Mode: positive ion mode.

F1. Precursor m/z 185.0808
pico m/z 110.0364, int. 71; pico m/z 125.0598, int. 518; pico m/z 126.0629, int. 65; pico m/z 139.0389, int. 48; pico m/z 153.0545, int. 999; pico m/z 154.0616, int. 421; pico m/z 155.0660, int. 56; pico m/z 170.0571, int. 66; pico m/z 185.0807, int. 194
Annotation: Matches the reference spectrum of 3,4,5-Trimethoxyphenol. Formula C9H12O4, ion [M+H]+, structure COc1cc(O)cc(OC)c1OC. (Benzenoids / Phenols). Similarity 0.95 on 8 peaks. RT 88 s.
Annotated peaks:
  125.0598 = C7H9O2+ loss of C2H4O2
  139.0389 = C7H7O3+ loss of C2H6O
  153.0545 = C8H9O3+ loss of CH4O
  185.0807 = precursor

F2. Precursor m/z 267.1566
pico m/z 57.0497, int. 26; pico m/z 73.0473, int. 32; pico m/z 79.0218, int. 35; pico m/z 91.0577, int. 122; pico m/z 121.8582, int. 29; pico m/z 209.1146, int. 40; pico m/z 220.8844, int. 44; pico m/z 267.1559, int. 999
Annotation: Not annotated. RT 108 s.

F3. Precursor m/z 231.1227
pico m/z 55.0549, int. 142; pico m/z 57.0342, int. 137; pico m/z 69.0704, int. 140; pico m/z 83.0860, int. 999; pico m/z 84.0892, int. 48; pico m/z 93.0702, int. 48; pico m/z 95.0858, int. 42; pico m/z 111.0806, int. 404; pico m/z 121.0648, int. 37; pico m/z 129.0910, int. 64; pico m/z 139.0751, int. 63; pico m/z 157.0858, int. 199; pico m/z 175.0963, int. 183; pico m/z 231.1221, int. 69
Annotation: Not annotated. RT 111 s.

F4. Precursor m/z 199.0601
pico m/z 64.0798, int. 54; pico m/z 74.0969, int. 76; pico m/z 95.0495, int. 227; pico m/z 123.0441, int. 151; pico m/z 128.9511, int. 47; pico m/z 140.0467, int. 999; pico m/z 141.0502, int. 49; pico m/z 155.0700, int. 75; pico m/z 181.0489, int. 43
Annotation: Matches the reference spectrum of Syringic acid. Formula C9H10O5, ion [M+H]+, structure COc1cc(C(=O)O)cc(OC)c1O. Belongs to Benzenoids / Benzene and substituted derivatives. RT 118 s.
Annotated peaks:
  95.0495 = C6H7O+
  123.0441 = C7H7O2+ loss of C2H4O3
  140.0467 = C7H8O3+•
  155.0700 = C8H11O3+ loss of CO2
  181.0489 = C9H9O4+ loss of H2O

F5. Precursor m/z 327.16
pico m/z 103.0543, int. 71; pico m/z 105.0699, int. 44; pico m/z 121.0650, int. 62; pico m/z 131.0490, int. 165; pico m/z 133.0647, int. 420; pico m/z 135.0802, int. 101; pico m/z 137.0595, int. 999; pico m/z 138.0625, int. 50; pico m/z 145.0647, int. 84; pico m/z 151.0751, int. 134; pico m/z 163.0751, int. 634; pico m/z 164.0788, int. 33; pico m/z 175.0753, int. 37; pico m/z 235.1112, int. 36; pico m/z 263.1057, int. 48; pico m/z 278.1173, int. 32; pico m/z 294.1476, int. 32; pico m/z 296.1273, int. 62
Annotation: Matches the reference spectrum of Secoisolariciresinol. Formula C20H26O6, ion [M+H-2H2O]+, structure COc1cc(CC(CO)C(CO)Cc2ccc(O)c(OC)c2)ccc1O. No standard was run, so an isomer is possible. Class: Lignans, neolignans and related compounds / Dibenzylbutane lignans. RT 127 s.
Annotated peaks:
  103.0543 = C8H7+
  105.0699 = C8H9+
  121.0650 = C8H9O+
  131.0490 = C9H7O+
  133.0647 = C9H9O+
  135.0802 = C9H11O+
  137.0595 = C8H9O2+ from *Cc1ccc(O)c(OC)c1
  145.0647 = C10H9O+
  151.0751 = C9H11O2+
  163.0751 = C10H11O2+
  175.0753 = C11H11O2+
  235.1112 = C17H15O+ loss of C3H8O3

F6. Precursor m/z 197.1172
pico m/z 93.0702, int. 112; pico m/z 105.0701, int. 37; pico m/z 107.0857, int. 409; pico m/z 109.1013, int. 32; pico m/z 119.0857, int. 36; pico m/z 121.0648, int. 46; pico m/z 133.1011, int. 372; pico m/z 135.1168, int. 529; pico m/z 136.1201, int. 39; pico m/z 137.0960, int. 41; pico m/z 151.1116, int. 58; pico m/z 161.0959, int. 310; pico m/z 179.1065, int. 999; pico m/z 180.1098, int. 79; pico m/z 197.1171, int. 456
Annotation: [M+H]+ of Loliolide (C11H16O3); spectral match. CC1(C)CC(O)CC2(C)OC(=O)C=C12 Isomers are not excluded. Compound class: Organoheterocyclic compounds > Benzofurans. RT 135 s.
Annotated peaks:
  93.0702 = C7H9+
  105.0701 = C8H9+ loss of C3H8O3
  107.0857 = C8H11+ loss of C3H6O3
  109.1013 = C8H13+ loss of C3H4O3
  119.0857 = C9H11+ loss of C2H6O3
  121.0648 = C8H9O+ loss of C3H8O2
  137.0960 = C9H13O+ loss of C2H4O2
  151.1116 = C10H15O+ loss of CH2O2
  161.0959 = C11H13O+ loss of 2 H2O
  179.1065 = C11H15O2+ loss of H2O
  197.1171 = precursor

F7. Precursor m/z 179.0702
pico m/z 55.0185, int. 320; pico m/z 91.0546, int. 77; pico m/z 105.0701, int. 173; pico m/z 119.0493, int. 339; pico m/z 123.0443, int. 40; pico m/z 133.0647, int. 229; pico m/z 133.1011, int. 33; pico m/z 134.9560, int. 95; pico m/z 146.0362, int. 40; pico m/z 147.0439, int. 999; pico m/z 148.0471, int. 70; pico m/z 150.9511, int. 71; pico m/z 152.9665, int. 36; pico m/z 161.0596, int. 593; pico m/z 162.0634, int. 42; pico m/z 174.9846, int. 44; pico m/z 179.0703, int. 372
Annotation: Level 2: Coniferyl aldehyde | C10H10O3 | [M+H]+ | COc1cc(C=CC=O)ccc1O Regioisomers cannot be ruled out by MS2. Class: Phenols. RT 141 s.
Annotated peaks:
  55.0185 = C3H3O+
  91.0546 = C7H7+ benzyl/tropylium
  105.0701 = C8H9+ loss of C2H2O3
  119.0493 = C8H7O+ loss of C2H4O2
  123.0443 = C7H7O2+ from *c1ccc(O)c(OC)c1
  133.0647 = C9H9O+ loss of CH2O2
  147.0439 = C9H7O2+ coumaroyl acylium
  161.0596 = C10H9O2+ loss of H2O
  179.0703 = precursor

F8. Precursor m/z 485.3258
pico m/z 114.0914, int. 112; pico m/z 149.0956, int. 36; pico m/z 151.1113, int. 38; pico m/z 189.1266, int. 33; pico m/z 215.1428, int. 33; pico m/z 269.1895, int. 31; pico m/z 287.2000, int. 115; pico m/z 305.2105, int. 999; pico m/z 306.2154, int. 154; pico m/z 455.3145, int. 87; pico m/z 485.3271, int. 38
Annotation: Not annotated. RT 187 s.

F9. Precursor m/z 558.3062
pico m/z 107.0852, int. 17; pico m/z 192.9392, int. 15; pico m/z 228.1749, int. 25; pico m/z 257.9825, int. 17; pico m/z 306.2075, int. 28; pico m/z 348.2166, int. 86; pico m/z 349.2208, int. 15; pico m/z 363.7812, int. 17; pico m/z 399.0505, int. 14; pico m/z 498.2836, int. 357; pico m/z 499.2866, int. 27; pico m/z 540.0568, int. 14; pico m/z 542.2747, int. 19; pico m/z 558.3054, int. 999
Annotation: No annotation. RT 199 s.

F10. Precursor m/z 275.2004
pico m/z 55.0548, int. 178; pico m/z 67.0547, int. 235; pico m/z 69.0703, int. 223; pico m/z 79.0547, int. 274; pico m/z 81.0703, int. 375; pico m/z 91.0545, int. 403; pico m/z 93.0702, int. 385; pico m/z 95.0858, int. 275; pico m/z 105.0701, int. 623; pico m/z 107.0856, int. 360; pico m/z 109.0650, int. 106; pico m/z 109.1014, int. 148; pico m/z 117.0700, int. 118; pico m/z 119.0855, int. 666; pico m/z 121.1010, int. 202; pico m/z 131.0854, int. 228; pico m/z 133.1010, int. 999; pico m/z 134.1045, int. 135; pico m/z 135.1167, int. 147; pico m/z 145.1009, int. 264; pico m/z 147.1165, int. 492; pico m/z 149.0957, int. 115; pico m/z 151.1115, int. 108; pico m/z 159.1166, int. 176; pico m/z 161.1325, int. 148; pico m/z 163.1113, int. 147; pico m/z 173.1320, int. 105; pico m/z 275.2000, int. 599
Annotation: C18H28O3, seen as [M+H-H2O]+: FA 18:4;O. Only the carbons, unsaturation and extra oxygens of the chain are known. Class: fatty acid. RT 201 s.
Annotated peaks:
  55.0548 = C4H7+
  67.0547 = C5H7+
  69.0703 = C5H9+
  79.0547 = C6H7+
  81.0703 = C6H9+
  91.0545 = C7H7+
  93.0702 = C7H9+
  95.0858 = C7H11+
  105.0701 = C8H9+
  107.0856 = C8H11+
  109.0650 = C7H9O+
  109.1014 = C8H13+
  117.0700 = C9H9+
  119.0855 = C9H11+
  131.0854 = C10H11+
  145.1009 = C11H13+
  149.0957 = C10H13O+
  159.1166 = C12H15+
  161.1325 = C12H17+
  163.1113 = C11H15O+
  173.1320 = C13H17+
  275.2000 = precursor

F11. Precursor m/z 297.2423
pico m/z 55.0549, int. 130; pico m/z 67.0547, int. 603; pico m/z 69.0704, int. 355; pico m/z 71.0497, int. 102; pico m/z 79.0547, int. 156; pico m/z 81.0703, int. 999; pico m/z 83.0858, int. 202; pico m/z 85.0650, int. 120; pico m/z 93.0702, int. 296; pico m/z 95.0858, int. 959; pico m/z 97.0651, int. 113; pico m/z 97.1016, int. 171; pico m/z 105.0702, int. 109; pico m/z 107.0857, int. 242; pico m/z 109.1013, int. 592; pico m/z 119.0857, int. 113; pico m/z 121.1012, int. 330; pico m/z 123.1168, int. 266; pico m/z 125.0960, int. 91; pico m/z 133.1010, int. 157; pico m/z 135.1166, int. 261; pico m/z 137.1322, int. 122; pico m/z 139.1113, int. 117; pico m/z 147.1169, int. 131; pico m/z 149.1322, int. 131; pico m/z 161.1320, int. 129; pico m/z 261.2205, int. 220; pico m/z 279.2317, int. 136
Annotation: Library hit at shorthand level: FA 18:2;O | C18H32O3 | [M+H]+. Compound class: fatty acid. RT 208 s.
Annotated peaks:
  55.0549 = C4H7+
  67.0547 = C5H7+
  69.0704 = C5H9+
  71.0497 = C4H7O+
  79.0547 = C6H7+
  81.0703 = C6H9+
  83.0858 = C6H11+
  85.0650 = C5H9O+
  93.0702 = C7H9+
  95.0858 = C7H11+
  97.0651 = C6H9O+
  97.1016 = C7H13+
  105.0702 = C8H9+
  107.0857 = C8H11+
  109.1013 = C8H13+
  119.0857 = C9H11+
  125.0960 = C8H13O+
  137.1322 = C10H17+
  139.1113 = C9H15O+
  149.1322 = C11H17+
  161.1320 = C12H17+
  261.2205 = C18H29O+ loss of 2 H2O
  279.2317 = C18H31O2+ loss of H2O

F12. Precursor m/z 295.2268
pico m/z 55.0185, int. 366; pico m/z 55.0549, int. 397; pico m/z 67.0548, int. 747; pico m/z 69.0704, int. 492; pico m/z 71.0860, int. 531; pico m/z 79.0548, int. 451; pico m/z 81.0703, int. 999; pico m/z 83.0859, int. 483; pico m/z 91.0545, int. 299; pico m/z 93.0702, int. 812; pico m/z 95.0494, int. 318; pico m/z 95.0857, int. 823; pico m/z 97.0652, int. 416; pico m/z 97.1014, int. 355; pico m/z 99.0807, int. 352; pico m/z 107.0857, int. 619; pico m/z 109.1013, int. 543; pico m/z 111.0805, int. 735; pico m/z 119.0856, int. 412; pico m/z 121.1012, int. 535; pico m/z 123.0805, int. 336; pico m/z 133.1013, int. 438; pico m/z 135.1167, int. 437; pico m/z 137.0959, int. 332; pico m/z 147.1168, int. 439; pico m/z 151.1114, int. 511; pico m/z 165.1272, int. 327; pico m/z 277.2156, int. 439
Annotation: C18H30O3, seen as [M+H]+: FA 18:3;O. Only the carbons, unsaturation and extra oxygens of the chain are known. (fatty acid). RT 217 s.
Annotated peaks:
  55.0549 = C4H7+
  67.0548 = C5H7+
  69.0704 = C5H9+
  71.0860 = C5H11+
  79.0548 = C6H7+
  81.0703 = C6H9+
  83.0859 = C6H11+
  91.0545 = C7H7+
  93.0702 = C7H9+
  95.0494 = C6H7O+
  95.0857 = C7H11+
  97.0652 = C6H9O+
  97.1014 = C7H13+
  99.0807 = C6H11O+
  107.0857 = C8H11+
  109.1013 = C8H13+
  119.0856 = C9H11+
  123.0805 = C8H11O+
  137.0959 = C9H13O+
  151.1114 = C10H15O+
  165.1272 = C11H17O+
  277.2156 = C18H29O2+ loss of H2O

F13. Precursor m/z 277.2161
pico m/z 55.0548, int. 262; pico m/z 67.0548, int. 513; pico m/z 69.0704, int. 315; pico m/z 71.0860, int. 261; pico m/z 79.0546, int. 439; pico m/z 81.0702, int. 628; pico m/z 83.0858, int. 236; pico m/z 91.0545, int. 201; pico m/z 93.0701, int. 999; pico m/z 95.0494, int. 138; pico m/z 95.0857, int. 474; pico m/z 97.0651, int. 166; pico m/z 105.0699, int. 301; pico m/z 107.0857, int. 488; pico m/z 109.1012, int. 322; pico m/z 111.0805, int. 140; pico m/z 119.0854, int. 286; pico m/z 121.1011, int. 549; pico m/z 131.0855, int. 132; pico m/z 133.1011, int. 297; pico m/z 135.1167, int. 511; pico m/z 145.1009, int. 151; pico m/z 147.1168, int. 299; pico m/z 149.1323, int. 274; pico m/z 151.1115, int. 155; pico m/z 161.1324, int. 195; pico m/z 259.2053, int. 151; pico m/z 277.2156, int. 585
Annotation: C18H28O2, seen as [M+H]+: FA 18:4. Double-bond position and branching are not determined. Belongs to fatty acid. Co-elutes with F12, which gives this ion as a fragment: possibly formed in the source. RT 218 s.
Annotated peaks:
  55.0548 = C4H7+
  67.0548 = C5H7+
  69.0704 = C5H9+
  71.0860 = C5H11+
  79.0546 = C6H7+
  81.0702 = C6H9+
  83.0858 = C6H11+
  91.0545 = C7H7+
  93.0701 = C7H9+
  95.0494 = C6H7O+
  95.0857 = C7H11+
  97.0651 = C6H9O+
  105.0699 = C8H9+
  107.0857 = C8H11+
  109.1012 = C8H13+
  111.0805 = C7H11O+
  119.0854 = C9H11+
  131.0855 = C10H11+
  145.1009 = C11H13+
  149.1323 = C11H17+
  151.1115 = C10H15O+
  161.1324 = C12H17+
  259.2053 = C18H27O+ loss of H2O
  277.2156 = precursor

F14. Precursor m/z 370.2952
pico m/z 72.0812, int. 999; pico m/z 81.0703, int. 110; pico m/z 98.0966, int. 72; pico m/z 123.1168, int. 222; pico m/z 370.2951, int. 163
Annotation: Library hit: Methyl 1,2,2,6,6-pentamethyl-4-piperidinyl sebacate; C21H39NO4; [M+H]+; COC(=O)CCCCCCCCC(=O)OC1CC(C)(C)N(C)C(C)(C)C1. RT 219 s.
Annotated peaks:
  72.0812 = C4H10N+
  81.0703 = C6H9+
  98.0966 = C6H12N+
  370.2951 = precursor

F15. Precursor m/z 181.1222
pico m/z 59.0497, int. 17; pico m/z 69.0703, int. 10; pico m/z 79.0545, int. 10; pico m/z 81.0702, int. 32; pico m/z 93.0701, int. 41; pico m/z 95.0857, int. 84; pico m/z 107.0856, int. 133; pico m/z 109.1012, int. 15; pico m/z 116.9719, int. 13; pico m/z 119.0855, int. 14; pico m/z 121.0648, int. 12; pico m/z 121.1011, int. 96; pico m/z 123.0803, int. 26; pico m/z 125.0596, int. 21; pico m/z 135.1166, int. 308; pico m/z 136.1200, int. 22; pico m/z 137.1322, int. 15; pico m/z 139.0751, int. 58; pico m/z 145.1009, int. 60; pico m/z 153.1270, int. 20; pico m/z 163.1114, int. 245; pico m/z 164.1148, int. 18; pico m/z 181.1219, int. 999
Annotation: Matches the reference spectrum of Dihydroactinidiolide. Formula C11H16O2, ion [M+H]+, structure C12=CC(=O)OC1(C)CCCC2(C)C. Class: Organoheterocyclic compounds / Benzofurans. RT 222 s.
Annotated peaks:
  59.0497 = C3H7O+
  69.0703 = C5H9+
  79.0545 = C6H7+
  81.0702 = C6H9+
  93.0701 = C7H9+ loss of C4H8O2
  95.0857 = C7H11+ loss of C4H6O2
  107.0856 = C8H11+ loss of C3H6O2
  109.1012 = C8H13+ loss of C3H4O2
  119.0855 = C9H11+ loss of C2H6O2
  121.0648 = C8H9O+ loss of C3H8O
  123.0803 = C8H11O+ loss of C3H6O
  125.0596 = C7H9O2+ loss of C4H8
  137.1322 = C10H17+ loss of CO2
  139.0751 = C8H11O2+ loss of C3H6
  145.1009 = C11H13+ loss of 2 H2O
  153.1270 = C10H17O+ loss of CO
  163.1114 = C11H15O+ loss of H2O
  181.1219 = precursor

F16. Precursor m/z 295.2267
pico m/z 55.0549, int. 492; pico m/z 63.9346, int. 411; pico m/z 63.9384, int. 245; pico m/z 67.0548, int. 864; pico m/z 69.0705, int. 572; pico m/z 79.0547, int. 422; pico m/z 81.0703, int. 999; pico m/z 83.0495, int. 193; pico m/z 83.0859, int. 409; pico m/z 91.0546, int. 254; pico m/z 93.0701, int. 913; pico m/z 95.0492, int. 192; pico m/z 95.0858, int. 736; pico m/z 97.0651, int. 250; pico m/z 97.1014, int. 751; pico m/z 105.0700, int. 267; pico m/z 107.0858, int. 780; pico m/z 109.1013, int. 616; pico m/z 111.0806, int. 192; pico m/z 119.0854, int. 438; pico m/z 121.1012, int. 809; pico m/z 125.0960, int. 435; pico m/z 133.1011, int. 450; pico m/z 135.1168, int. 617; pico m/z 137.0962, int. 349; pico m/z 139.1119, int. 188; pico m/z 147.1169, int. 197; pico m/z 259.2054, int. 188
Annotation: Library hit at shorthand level: FA 18:3;O | C18H30O3 | [M+H]+. Belongs to fatty acid. RT 257 s.
Annotated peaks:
  55.0549 = C4H7+
  67.0548 = C5H7+
  69.0705 = C5H9+
  79.0547 = C6H7+
  81.0703 = C6H9+
  83.0495 = C5H7O+
  83.0859 = C6H11+
  91.0546 = C7H7+
  93.0701 = C7H9+
  95.0492 = C6H7O+
  95.0858 = C7H11+
  97.0651 = C6H9O+
  97.1014 = C7H13+
  105.0700 = C8H9+
  107.0858 = C8H11+
  109.1013 = C8H13+
  119.0854 = C9H11+
  125.0960 = C8H13O+
  137.0962 = C9H13O+

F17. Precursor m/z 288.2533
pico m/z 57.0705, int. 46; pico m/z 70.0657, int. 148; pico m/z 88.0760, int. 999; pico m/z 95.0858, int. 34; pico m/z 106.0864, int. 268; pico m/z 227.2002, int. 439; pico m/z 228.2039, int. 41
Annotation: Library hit: Lauryl diethanolamide; C16H33NO3; [M+H]+; O=C(CCCCCCCCCCC)N(CCO)CCO. Chain, branch and double-bond positions are not determined. Belongs to Lipids and lipid-like molecules / Fatty Acyls. RT 276 s.
Annotated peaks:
  57.0705 = C4H9+
  70.0657 = C4H8N+
  88.0760 = C4H10NO+
  95.0858 = C7H11+
  106.0864 = C4H12NO2+
  227.2002 = C14H27O2+ loss of C2H7NO

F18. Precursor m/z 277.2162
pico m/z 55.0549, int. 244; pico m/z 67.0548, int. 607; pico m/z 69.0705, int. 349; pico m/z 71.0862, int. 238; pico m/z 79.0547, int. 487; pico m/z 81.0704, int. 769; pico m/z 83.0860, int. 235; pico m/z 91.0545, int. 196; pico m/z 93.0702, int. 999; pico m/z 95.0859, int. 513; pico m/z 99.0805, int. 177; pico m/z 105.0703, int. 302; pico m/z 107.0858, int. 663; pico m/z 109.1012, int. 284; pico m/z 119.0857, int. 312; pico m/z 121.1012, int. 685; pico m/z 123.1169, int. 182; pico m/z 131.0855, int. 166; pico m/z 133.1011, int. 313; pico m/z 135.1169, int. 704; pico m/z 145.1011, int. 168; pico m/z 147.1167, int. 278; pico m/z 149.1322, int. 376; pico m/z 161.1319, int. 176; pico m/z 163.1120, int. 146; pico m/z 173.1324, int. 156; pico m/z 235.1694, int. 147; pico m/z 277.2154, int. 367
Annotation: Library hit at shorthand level: FA 18:4 | C18H28O2 | [M+H]+. Double-bond position and branching are not determined. Compound class: fatty acid. RT 276 s.
Annotated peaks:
  55.0549 = C4H7+
  67.0548 = C5H7+
  69.0705 = C5H9+
  71.0862 = C5H11+
  79.0547 = C6H7+
  81.0704 = C6H9+
  83.0860 = C6H11+
  91.0545 = C7H7+
  93.0702 = C7H9+
  95.0859 = C7H11+
  99.0805 = C6H11O+
  105.0703 = C8H9+
  107.0858 = C8H11+
  109.1012 = C8H13+
  119.0857 = C9H11+
  131.0855 = C10H11+
  145.1011 = C11H13+
  149.1322 = C11H17+
  161.1319 = C12H17+
  163.1120 = C11H15O+
  277.2154 = precursor

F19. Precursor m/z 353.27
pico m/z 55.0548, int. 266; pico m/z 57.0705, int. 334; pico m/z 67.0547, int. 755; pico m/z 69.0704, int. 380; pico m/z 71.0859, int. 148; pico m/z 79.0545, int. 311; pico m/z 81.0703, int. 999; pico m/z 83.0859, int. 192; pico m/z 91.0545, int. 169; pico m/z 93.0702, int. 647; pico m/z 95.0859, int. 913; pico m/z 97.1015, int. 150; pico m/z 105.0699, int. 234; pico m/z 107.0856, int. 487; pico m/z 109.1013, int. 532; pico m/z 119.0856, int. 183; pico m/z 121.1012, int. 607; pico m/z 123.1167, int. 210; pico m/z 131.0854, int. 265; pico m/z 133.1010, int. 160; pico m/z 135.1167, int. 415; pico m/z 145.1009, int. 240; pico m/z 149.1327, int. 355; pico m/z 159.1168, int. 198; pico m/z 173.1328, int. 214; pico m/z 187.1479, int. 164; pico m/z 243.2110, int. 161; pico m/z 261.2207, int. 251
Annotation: C21H36O4, seen as [M+H]+: MG 18:3. Compound class: monoacylglycerol. RT 281 s.
Annotated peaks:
  55.0548 = C4H7+
  57.0705 = C4H9+
  67.0547 = C5H7+
  69.0704 = C5H9+
  79.0545 = C6H7+
  81.0703 = C6H9+
  83.0859 = C6H11+
  91.0545 = C7H7+
  93.0702 = C7H9+
  95.0859 = C7H11+
  97.1015 = C7H13+
  105.0699 = C8H9+
  107.0856 = C8H11+
  109.1013 = C8H13+
  119.0856 = C9H11+
  131.0854 = C10H11+
  145.1009 = C11H13+
  149.1327 = C11H17+
  159.1168 = C12H15+
  173.1328 = C13H17+
  187.1479 = C14H19+
  243.2110 = C18H27+
  261.2207 = C18H29O+ loss of C3H8O3

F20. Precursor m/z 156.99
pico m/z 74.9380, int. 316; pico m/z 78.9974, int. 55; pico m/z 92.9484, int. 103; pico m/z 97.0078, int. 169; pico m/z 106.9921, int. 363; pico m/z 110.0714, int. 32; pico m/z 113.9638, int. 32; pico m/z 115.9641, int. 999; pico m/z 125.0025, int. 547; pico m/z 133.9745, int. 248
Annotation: Not annotated. RT 283 s.

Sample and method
Organism: Euphorbiaceae
Mass spectrometer: Q-Exactive Plus
Preparation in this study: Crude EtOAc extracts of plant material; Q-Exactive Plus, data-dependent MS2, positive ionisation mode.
Material: plant crude extract
Setting: New Caledonia
Extract: ethyl acetate
Method: Q-Exactive Plus, ddMS2, positive mode
Data set: New Caledonian Euphorbiaceae part1
